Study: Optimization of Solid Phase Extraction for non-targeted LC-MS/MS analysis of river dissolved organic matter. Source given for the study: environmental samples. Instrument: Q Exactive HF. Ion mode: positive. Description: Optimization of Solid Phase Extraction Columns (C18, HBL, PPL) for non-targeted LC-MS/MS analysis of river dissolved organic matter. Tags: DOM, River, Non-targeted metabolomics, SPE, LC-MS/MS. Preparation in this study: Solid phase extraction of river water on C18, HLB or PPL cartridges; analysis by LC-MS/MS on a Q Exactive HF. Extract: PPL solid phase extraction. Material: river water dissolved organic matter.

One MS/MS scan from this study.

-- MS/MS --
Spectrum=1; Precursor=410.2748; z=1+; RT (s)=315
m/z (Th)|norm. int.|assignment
57.0705|76|C4H9+
59.0498|121|C3H7O+
74.0971|999|C4H12N+
117.0550|156|C5H9O3+
219.0566|99|
357.1717|31|
375.1393|35|
Call: Ion formula C19H40NO8+; adduct and structure open. This ion alone may not settle the call. Confidence 0.90.
